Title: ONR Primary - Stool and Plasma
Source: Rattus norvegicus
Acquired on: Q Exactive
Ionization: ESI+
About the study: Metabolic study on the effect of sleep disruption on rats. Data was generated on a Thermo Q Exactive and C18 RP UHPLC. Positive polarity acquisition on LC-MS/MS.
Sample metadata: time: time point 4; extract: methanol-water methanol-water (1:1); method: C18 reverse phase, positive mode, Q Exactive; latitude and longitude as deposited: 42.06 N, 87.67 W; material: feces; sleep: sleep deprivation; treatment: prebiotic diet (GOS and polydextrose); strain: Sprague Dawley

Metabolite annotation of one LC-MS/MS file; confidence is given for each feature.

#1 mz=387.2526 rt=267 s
81.0705 <7.6> [C6H9+]
93.0704 <13.9> [C7H9+]
95.0862 <11.2> [C7H11+]
99.0445 <8.8>
101.0599 <7.8>
107.0858 <10.7> [C8H11+]
109.1013 <7.8> [C8H13+]
119.0857 <8.9> [C9H11+]
121.1010 <8.3> [C9H13+]
145.1009 <7.8> [C11H13+]
157.1011 <14.1> [C12H13+]
159.1169 <13.3> [C12H15+]
175.1118 <10.1>
243.1379 <7.7> [C16H19O2+]
245.1533 <10.6> [C16H21O2+]
287.2013 <18.4>
333.2209 <12.3> [C24H29O+ loss of 3 H2O]
351.2322 <54.5> [C24H31O2+ loss of 2 H2O]
352.2342 <8.9>
369.2424 <79.8> [C24H33O3+ loss of H2O]
370.2473 <10.5>
387.2525 <100.0> [C24H35O4+ (precursor)]
Assignment: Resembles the [M+H]+ spectrum of Digitoxigenin (CC12CCC(O)CC1CCC1C2CCC2(C)C(C3=CC(=O)OC3)CCC12O, m/z 375.2530); the precursor differs by +C. So [M+H]+ of C24H34O4. The formula is firmer than the structure.

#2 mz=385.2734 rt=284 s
81.0707 <14.2> [C6H9+]
93.0703 <10.6> [C7H9+]
95.0862 <16.5> [C7H11+]
107.0860 <15.2> [C8H11+]
109.1017 <10.6> [C8H13+]
121.1017 <13.1> [C9H13+]
133.1013 <11.3> [C10H13+]
143.0860 <12.1> [C11H11+]
145.1013 <18.3> [C11H13+]
147.1169 <11.1> [C11H15+]
159.1172 <20.3> [C12H15+]
161.1328 <13.4> [C12H17+]
171.1169 <12.5> [C13H15+]
173.0961 <11.5> [C12H13O+]
173.1329 <10.2> [C13H17+]
185.1330 <14.1> [C14H17+]
197.1320 <11.4> [C15H17+]
227.1440 <10.3> [C16H19O+]
245.1532 <10.3>
367.2257 <17.8>
367.2638 <38.0> [C25H35O2+ loss of H2O]
385.2755 <100.0> [C25H37O3+ (precursor)]
Assignment: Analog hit: 9-acetyl-17-hydroxy-10,14-dimethyl-20-oxahexacyclo[11.9.0.0<2,10>.0<4,9>.0<14, 19>.0<19,21>]docosane | CC(=O)C12CCCCC1CC1C3CC4OC45CC(O)CCC5(C)C3CCC12C | [M+H-H2O]+ | delta +15.9949 | +O. That gives C25H37O3+. The formula is firmer than the structure.

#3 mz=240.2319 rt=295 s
57.0708 <5.2> [C4H9+]
95.0859 <6.8> [C7H11+]
109.1016 <7.7> [C8H13+]
134.8188 <4.8>
144.0564 <5.5>
183.1746 <6.2> [C12H23O+ loss of C3H7N]
190.8170 <5.5>
240.2322 <100.0> [C15H30NO+ (precursor)]
Assignment: Ion formula C15H30NO+; adduct and structure open.

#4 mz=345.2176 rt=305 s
75.0507 <2.1>
123.0560 <2.9>
146.0603 <22.3> [C9H8NO+]
147.0554 <26.1> [C8H7N2O+]
161.0704 <8.4> [C9H9N2O+]
162.0551 <5.8> [C9H8NO2+]
172.0391 <5.7> [C10H6NO2+]
194.0666 <2.2>
201.1011 <2.4>
205.0607 <5.0> [C10H9N2O3+]
206.0689 <10.9> [C10H10N2O3+•]
207.0763 <7.5> [C10H11N2O3+]
216.0654 <4.7> [C12H10NO3+]
217.7899 <2.3>
219.0769 <16.5> [C11H11N2O3+]
284.2009 <30.8> [C19H26NO+ loss of CH3NO2]
285.1962 <91.7> [C18H25N2O+ loss of C2H4O2]
286.1988 <9.0>
299.2111 <3.7>
327.2046 <3.5>
328.1895 <2.7>
345.2169 <100.0> [C20H29N2O3+ (precursor)]
Assignment: C20H29N2O3+; most likely C20H28N2O3 as [M+H]+. No structure assigned.

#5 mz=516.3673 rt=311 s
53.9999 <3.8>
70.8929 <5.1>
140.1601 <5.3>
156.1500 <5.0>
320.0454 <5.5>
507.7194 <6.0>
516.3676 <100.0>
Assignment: Unassigned.

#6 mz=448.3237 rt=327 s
75.0270 <100.0> [C3H7S+]
92.0533 <24.6> [C3H10NS+]
95.0859 <7.8> [C7H11+]
107.0860 <7.6> [C8H11+]
109.1015 <3.3> [C8H13+]
121.1016 <7.0> [C9H13+]
135.1167 <6.5> [C10H15+]
145.1021 <4.0> [C11H13+]
147.1169 <4.9> [C11H15+]
161.1325 <5.9> [C12H17+]
174.0951 <4.8>
201.1635 <3.4> [C15H21+]
213.1640 <5.9> [C16H21+]
215.1797 <6.2>
225.1642 <3.2> [C17H21+]
227.1793 <3.5> [C17H23+]
321.2554 <7.5>
339.2679 <11.0>
400.3194 <4.0>
430.3137 <22.4> [C27H44NOS+ loss of H2O]
431.3178 <4.0>
448.3248 <33.3> [C27H46NO2S+ (precursor)]
Assignment: Level 3: related to the [M+H]+ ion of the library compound, CSCCNC1CCC2(C)C(C1)CC(O)C1C2CC(O)C2(C)C(C(C)CCC(=O)O)CCC12, with -H2O2 (-34.0055 Da). That gives C27H45NO2S ([M+H]+). Most simply H2O2 fewer, position undetermined. The formula is firmer than the structure.

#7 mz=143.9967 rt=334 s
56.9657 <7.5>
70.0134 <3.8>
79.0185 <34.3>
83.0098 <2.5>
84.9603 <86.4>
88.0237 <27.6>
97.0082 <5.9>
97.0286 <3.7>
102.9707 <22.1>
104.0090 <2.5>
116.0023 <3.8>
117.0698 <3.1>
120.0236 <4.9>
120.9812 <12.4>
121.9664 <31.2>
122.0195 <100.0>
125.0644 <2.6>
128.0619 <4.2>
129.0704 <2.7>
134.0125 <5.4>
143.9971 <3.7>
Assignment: No annotation.

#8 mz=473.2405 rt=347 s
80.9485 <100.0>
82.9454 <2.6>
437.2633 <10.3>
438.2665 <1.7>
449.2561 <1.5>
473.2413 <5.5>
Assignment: Unknown.

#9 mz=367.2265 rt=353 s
81.0704 <7.1> [C6H9+]
85.0655 <7.4> [C5H9O+]
95.0860 <9.8> [C7H11+]
121.1015 <11.9> [C9H13+]
163.1122 <6.4> [C11H15O+]
171.0806 <16.0> [C12H11O+]
173.0963 <100.0> [C12H13O+]
174.0995 <6.3>
181.1227 <6.2> [C11H17O2+]
187.1124 <6.7> [C13H15O+]
199.1121 <12.7> [C14H15O+]
211.1117 <14.3> [C15H15O+]
213.1273 <6.1> [C15H17O+]
225.1269 <19.7>
227.1432 <7.0> [C16H19O+]
237.1285 <12.9> [C17H17O+]
239.1438 <5.8> [C17H19O+]
251.1451 <5.9>
253.1592 <8.8> [C18H21O+]
331.2057 <11.7> [C24H27O+ loss of 2 H2O]
349.2177 <5.9> [C24H29O2+ loss of H2O]
367.2289 <41.7> [C24H31O3+ (precursor)]
Assignment: Ion formula C24H31O3+; adduct and structure open. Class: Steroids and steroid derivatives.
